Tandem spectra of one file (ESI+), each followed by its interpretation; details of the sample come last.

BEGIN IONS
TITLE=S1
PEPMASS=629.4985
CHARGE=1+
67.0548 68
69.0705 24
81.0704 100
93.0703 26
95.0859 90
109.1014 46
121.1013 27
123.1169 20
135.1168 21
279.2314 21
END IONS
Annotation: Composition C36H69O8+; not identified further. Class: Fatty Acyls. Confidence 0.92. It comes off at 493 s.
Peak formulas, by exact mass: 67.0548: C5H7+ | 69.0705: C5H9+ | 81.0704: C6H9+ | 93.0703: C7H9+ | 95.0859: C7H11+ | 109.1014: C8H13+ | 279.2314: C18H31O2+

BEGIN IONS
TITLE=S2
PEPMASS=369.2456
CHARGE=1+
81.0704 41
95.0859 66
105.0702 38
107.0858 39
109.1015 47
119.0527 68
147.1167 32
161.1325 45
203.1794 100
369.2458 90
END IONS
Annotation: Ion formula probably C21H37O3S+. Confidence 0.77. It comes off at 495 s.
Peak formulas, by exact mass: 81.0704: C6H9+ | 95.0859: C7H11+ | 105.0702: C8H9+ | 107.0858: C8H11+ | 109.1015: C8H13+ | 119.0527: C5H11OS+ | 161.1325: C12H17+ | 203.1794: C15H23+ (loss of C6H14O3S) | 369.2458: C21H37O3S+ (precursor)

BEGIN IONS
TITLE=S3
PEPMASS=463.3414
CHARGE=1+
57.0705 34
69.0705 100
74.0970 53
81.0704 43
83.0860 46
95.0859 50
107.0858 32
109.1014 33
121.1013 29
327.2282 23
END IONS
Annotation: Composition C28H47O5+; not identified further. Class: Steroids and steroid derivatives. Confidence 1.00. It comes off at 496 s.
Peak formulas, by exact mass: 57.0705: C4H9+ | 69.0705: C5H9+ | 81.0704: C6H9+ | 83.0860: C6H11+ | 95.0859: C7H11+ | 107.0858: C8H11+ | 109.1014: C8H13+

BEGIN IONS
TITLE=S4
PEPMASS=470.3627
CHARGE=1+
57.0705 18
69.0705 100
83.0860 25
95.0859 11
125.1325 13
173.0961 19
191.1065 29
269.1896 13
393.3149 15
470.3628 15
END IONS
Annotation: Composition C30H48NO3+; not identified further. Class: Steroids and steroid derivatives. Confidence 0.99. It comes off at 497 s.
Peak formulas, by exact mass: 57.0705: C4H9+ | 69.0705: C5H9+ | 83.0860: C6H11+ | 95.0859: C7H11+ | 125.1325: C9H17+ | 173.0961: C12H13O+ | 191.1065: C12H15O2+ | 269.1896: C19H25O+ | 393.3149: C28H41O+ (loss of C2H7NO2) | 470.3628: C30H48NO3+ (precursor)

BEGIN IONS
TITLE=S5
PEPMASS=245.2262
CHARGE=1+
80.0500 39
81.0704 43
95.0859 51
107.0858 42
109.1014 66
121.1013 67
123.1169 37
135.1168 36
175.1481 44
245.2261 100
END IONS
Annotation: Composition C18H29+; not identified further. Confidence 1.00. It comes off at 498 s.
Peak formulas, by exact mass: 81.0704: C6H9+ (loss of C12H20) | 95.0859: C7H11+ (loss of C11H18) | 107.0858: C8H11+ (loss of C10H18) | 109.1014: C8H13+ (loss of C10H16) | 175.1481: C13H19+ (loss of C5H10) | 245.2261: C18H29+ (precursor)

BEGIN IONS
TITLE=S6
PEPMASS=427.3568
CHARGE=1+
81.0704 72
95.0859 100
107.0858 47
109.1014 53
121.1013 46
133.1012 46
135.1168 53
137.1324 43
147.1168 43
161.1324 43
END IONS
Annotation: Composition C29H47O2+; not identified further. Confidence 0.97. It comes off at 501 s.
Peak formulas, by exact mass: 81.0704: C6H9+ | 95.0859: C7H11+ | 107.0858: C8H11+ | 109.1014: C8H13+ | 137.1324: C10H17+ | 161.1324: C12H17+

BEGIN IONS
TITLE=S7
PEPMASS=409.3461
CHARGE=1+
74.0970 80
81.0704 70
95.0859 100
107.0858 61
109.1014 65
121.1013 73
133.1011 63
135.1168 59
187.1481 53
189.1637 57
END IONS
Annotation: Composition C29H45O+; not identified further. Confidence 1.00. It comes off at 501 s.
Peak formulas, by exact mass: 81.0704: C6H9+ | 95.0859: C7H11+ | 107.0858: C8H11+ | 109.1014: C8H13+ | 187.1481: C14H19+ | 189.1637: C14H21+

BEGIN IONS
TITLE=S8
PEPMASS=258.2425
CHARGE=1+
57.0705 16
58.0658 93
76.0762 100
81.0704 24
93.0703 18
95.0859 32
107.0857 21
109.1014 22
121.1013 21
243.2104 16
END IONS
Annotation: Ion C15H32NO2+, likely [M+H]+ of C15H31NO2; structure open. Class: Fatty Acyls. Confidence 0.92. It comes off at 502 s.
Peak formulas, by exact mass: 57.0705: C4H9+ | 58.0658: C3H8N+ | 76.0762: C3H10NO+ (loss of C12H22O) | 81.0704: C6H9+ (loss of C9H23NO2) | 93.0703: C7H9+ (loss of C8H23NO2) | 95.0859: C7H11+ (loss of C8H21NO2) | 107.0857: C8H11+ (loss of C7H21NO2) | 109.1014: C8H13+ (loss of C7H19NO2)

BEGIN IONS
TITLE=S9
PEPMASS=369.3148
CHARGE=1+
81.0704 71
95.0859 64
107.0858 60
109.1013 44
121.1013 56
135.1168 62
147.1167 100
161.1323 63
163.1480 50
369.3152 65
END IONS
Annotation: Composition C26H41O+; not identified further. Confidence 0.99. It comes off at 503 s.
Peak formulas, by exact mass: 81.0704: C6H9+ | 95.0859: C7H11+ | 107.0858: C8H11+ | 109.1013: C8H13+ | 161.1323: C12H17+ | 163.1480: C12H19+ | 369.3152: C26H41O+ (precursor)

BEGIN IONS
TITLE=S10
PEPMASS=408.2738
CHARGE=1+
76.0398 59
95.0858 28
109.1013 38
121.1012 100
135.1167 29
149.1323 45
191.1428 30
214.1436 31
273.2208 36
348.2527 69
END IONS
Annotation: Ion C23H38NO5+, likely [M+H]+ of C23H37NO5; structure open. Confidence 0.95. It comes off at 505 s.
Peak formulas, by exact mass: 76.0398: C2H6NO2+ | 95.0858: C7H11+ | 109.1013: C8H13+ | 149.1323: C11H17+ | 191.1428: C13H19O+ | 214.1436: C11H20NO3+ (loss of C12H18O2) | 273.2208: C19H29O+ (loss of C4H9NO4)

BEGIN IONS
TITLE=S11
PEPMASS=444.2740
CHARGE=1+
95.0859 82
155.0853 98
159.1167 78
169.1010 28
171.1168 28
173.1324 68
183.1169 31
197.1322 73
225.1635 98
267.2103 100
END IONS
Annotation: Composition C26H38NO5+; not identified further. Confidence 0.92. It comes off at 506 s.
Peak formulas, by exact mass: 95.0859: C7H11+ | 155.0853: C12H11+ | 169.1010: C13H13+ | 183.1169: C14H15+ | 197.1322: C15H17+ | 225.1635: C17H21+ | 267.2103: C20H27+ (loss of C6H11NO5)

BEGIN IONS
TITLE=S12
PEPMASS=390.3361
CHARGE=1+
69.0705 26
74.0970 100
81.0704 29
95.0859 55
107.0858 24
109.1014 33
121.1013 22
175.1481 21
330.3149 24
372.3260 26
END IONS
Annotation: Composition C25H44NO2+; not identified further. Class: Prenol lipids. Confidence 0.99. It comes off at 507 s.
Peak formulas, by exact mass: 69.0705: C5H9+ | 74.0970: C4H12N+ | 81.0704: C6H9+ | 95.0859: C7H11+ | 107.0858: C8H11+ | 109.1014: C8H13+ | 175.1481: C13H19+ | 372.3260: C25H42NO+ (loss of H2O)

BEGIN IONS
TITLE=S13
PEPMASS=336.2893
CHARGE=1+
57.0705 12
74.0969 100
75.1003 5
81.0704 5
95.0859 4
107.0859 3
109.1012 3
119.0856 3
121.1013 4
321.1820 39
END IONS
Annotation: Composition C21H38NO2+; not identified further. Confidence 1.00. It comes off at 510 s.
Peak formulas, by exact mass: 57.0705: C4H9+ | 81.0704: C6H9+ | 95.0859: C7H11+

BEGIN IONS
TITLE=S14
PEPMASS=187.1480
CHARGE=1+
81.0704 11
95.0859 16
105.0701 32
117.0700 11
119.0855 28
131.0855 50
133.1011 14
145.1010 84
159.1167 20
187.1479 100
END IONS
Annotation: Composition C14H19+; not identified further. Confidence 1.00. It comes off at 510 s.
Peak formulas, by exact mass: 81.0704: C6H9+ (loss of C8H10) | 95.0859: C7H11+ (loss of C7H8) | 105.0701: C8H9+ (loss of C6H10) | 117.0700: C9H9+ (loss of C5H10) | 119.0855: C9H11+ (loss of C5H8) | 187.1479: C14H19+ (precursor)

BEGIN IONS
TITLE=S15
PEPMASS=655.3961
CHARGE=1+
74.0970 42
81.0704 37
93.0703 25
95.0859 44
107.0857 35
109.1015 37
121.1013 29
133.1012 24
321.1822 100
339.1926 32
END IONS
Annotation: Composition C40H56NaO6+; not identified further. This ion alone may not settle the call. Confidence 0.95. It comes off at 512 s.
Peak formulas, by exact mass: 81.0704: C6H9+ | 93.0703: C7H9+ | 95.0859: C7H11+ | 107.0857: C8H11+ | 109.1015: C8H13+ | 321.1822: C20H26NaO2+ | 339.1926: C20H28NaO3+

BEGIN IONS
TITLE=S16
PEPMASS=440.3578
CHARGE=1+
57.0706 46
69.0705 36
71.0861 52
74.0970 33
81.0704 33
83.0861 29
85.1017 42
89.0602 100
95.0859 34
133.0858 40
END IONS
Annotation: Composition C22H50NO7+; not identified further. Class: Organooxygen compounds. Confidence 1.00. It comes off at 512 s.
Peak formulas, by exact mass: 57.0706: C4H9+ | 69.0705: C5H9+ | 71.0861: C5H11+ | 81.0704: C6H9+ | 83.0861: C6H11+ | 85.1017: C6H13+ | 89.0602: C4H9O2+ | 95.0859: C7H11+

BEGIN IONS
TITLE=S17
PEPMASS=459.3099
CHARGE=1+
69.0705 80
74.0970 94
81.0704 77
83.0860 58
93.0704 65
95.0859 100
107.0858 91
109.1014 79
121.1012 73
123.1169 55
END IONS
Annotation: Composition C28H43O5+; not identified further. Confidence 0.93. It comes off at 513 s.
Peak formulas, by exact mass: 69.0705: C5H9+ | 81.0704: C6H9+ | 83.0860: C6H11+ | 93.0704: C7H9+ | 95.0859: C7H11+ | 107.0858: C8H11+ | 109.1014: C8H13+

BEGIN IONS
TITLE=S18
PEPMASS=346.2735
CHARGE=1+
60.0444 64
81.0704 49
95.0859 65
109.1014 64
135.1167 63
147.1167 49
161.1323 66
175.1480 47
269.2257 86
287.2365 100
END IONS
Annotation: Composition C22H36NO2+; not identified further. Class: Prenol lipids. Confidence 0.98. It comes off at 514 s.
Peak formulas, by exact mass: 60.0444: C2H6NO+ | 81.0704: C6H9+ | 95.0859: C7H11+ | 109.1014: C8H13+ | 161.1323: C12H17+ (loss of C10H19NO2) | 175.1480: C13H19+ (loss of C9H17NO2) | 287.2365: C20H31O+ (loss of C2H5NO)

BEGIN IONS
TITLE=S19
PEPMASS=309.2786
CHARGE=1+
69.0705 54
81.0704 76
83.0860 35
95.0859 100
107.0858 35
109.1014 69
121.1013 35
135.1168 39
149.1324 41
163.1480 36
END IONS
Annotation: Composition C20H37O2+; not identified further. Class: Fatty Acyls. Confidence 1.00. It comes off at 518 s.
Peak formulas, by exact mass: 69.0705: C5H9+ | 81.0704: C6H9+ | 83.0860: C6H11+ | 95.0859: C7H11+ | 107.0858: C8H11+ | 109.1014: C8H13+ | 149.1324: C11H17+ (loss of C9H20O2) | 163.1480: C12H19+ (loss of C8H18O2)

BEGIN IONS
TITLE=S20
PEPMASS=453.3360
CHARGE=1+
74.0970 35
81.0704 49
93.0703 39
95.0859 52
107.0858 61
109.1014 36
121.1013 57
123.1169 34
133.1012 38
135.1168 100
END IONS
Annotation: Composition C30H45O3+; not identified further. Class: Prenol lipids. Confidence 1.00. It comes off at 519 s.
Peak formulas, by exact mass: 81.0704: C6H9+ | 93.0703: C7H9+ | 95.0859: C7H11+ | 107.0858: C8H11+ | 109.1014: C8H13+

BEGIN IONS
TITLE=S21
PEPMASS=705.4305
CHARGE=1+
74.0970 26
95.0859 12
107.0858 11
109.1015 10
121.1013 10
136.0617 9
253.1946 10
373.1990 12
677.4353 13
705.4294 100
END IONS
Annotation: Ion C37H58N6NaO6+, likely [M+Na]+ of C37H58N6O6; structure open. Class: Carboxylic acids and derivatives. This ion alone may not settle the call. Confidence 0.91. It comes off at 520 s.
Peak formulas, by exact mass: 74.0970: C4H12N+ | 95.0859: C7H11+ | 107.0858: C8H11+ | 109.1015: C8H13+ | 136.0617: C5H6N5+ | 253.1946: C19H25+ | 677.4353: C36H58N6NaO5+ (loss of CO) | 705.4294: C37H58N6NaO6+ (precursor)

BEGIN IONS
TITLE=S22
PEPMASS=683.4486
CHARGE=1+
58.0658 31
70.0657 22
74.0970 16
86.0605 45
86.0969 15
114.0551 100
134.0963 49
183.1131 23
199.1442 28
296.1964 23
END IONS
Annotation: Ion C37H59N6O6+, likely [M+H]+ of C37H58N6O6; structure open. Class: Carboxylic acids and derivatives. Confidence 0.98. It comes off at 526 s.
Peak formulas, by exact mass: 58.0658: C3H8N+ | 70.0657: C4H8N+ | 74.0970: C4H12N+ | 86.0605: C4H8NO+ | 86.0969: C5H12N+ | 114.0551: C5H8NO2+ | 134.0963: C9H12N+ | 183.1131: C9H15N2O2+ | 199.1442: C10H19N2O2+ | 296.1964: C15H26N3O3+

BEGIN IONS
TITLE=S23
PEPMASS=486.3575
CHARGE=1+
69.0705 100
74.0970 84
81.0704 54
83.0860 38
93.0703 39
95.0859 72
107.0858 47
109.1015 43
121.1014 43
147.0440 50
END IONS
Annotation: Composition C30H48NO4+; not identified further. Confidence 1.00. It comes off at 527 s.
Peak formulas, by exact mass: 69.0705: C5H9+ | 81.0704: C6H9+ | 83.0860: C6H11+ | 93.0703: C7H9+ | 95.0859: C7H11+ | 107.0858: C8H11+ | 109.1015: C8H13+ | 147.0440: C9H7O2+

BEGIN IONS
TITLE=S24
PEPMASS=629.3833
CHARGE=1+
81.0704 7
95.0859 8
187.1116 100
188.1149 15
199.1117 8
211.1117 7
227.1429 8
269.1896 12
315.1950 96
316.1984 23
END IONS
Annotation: Composition C40H53O6+; not identified further. Confidence 0.96. It comes off at 528 s.
Peak formulas, by exact mass: 81.0704: C6H9+ | 95.0859: C7H11+ | 187.1116: C13H15O+ | 199.1117: C14H15O+ | 211.1117: C15H15O+ | 227.1429: C16H19O+ | 269.1896: C19H25O+ | 315.1950: C20H27O3+

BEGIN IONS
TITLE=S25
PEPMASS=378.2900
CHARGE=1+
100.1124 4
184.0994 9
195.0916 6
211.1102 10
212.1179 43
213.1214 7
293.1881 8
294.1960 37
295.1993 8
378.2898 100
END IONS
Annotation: No annotation. It comes off at 529 s.

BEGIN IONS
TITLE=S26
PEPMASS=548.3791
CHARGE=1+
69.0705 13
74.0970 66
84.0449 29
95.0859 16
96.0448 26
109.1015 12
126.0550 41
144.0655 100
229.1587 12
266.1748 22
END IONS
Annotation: Ion C28H54NO9+, likely [M+H]+ of C28H53NO9; structure open. Confidence 0.92. It comes off at 529 s.
Peak formulas, by exact mass: 69.0705: C5H9+ | 74.0970: C4H12N+ | 84.0449: C4H6NO+ | 95.0859: C7H11+ | 96.0448: C5H6NO+ | 109.1015: C8H13+ | 126.0550: C6H8NO2+ | 144.0655: C6H10NO3+ | 229.1587: C16H21O+ | 266.1748: C15H24NO3+

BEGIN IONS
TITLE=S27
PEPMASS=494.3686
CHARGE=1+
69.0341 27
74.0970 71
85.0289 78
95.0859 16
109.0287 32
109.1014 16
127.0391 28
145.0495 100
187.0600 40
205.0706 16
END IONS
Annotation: Composition C25H52NO8+; not identified further. Confidence 0.92. It comes off at 532 s.
Peak formulas, by exact mass: 69.0341: C4H5O+ | 85.0289: C4H5O2+ | 95.0859: C7H11+ | 109.0287: C6H5O2+ | 109.1014: C8H13+ | 127.0391: C6H7O3+ | 145.0495: C6H9O4+ | 187.0600: C8H11O5+ | 205.0706: C8H13O6+

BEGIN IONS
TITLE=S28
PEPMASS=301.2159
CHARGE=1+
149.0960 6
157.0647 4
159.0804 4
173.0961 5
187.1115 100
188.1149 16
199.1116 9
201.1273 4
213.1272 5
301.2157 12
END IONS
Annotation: Composition C20H29O2+; not identified further. Class: Prenol lipids. Confidence 1.00. It comes off at 533 s.
Peak formulas, by exact mass: 159.0804: C11H11O+ (loss of C9H18O) | 173.0961: C12H13O+ (loss of C8H16O) | 187.1115: C13H15O+ (loss of C7H14O) | 199.1116: C14H15O+ (loss of C6H14O) | 201.1273: C14H17O+ (loss of C6H12O) | 213.1272: C15H17O+ (loss of C5H12O) | 301.2157: C20H29O2+ (precursor)

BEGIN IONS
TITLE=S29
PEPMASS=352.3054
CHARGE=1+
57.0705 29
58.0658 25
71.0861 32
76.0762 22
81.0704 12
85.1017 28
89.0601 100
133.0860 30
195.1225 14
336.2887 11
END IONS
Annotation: Composition C18H42NO5+; not identified further. Class: Organooxygen compounds. Confidence 0.99. It comes off at 538 s.
Peak formulas, by exact mass: 57.0705: C4H9+ | 71.0861: C5H11+ | 81.0704: C6H9+ | 85.1017: C6H13+ | 195.1225: C8H19O5+ (loss of C10H23N)

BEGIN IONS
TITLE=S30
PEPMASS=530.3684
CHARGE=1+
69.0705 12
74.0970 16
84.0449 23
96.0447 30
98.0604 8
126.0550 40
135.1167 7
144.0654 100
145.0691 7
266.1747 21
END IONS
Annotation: Composition C28H52NO8+; not identified further. Confidence 0.94. It comes off at 540 s.
Peak formulas, by exact mass: 69.0705: C5H9+ | 74.0970: C4H12N+ | 84.0449: C4H6NO+ | 96.0447: C5H6NO+ | 98.0604: C5H8NO+ | 126.0550: C6H8NO2+ | 144.0654: C6H10NO3+ | 266.1747: C15H24NO3+

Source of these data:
Source given for the study: environmental samples
Instrument: Q Exactive HF
Study design: Non-targeted LC-MS/MS profiling of the soil metabolome from a forest, sampled. The runs are soil samples with blanks and pooled QC; no treatment groups are defined.
Preparation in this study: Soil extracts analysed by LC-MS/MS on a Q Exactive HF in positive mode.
Setting: forest
Method: positive mode LC-MS/MS, Q Exactive HF
Material: forest soil
Dataset: Tuebingen Forest Soil Meta-Metabolome
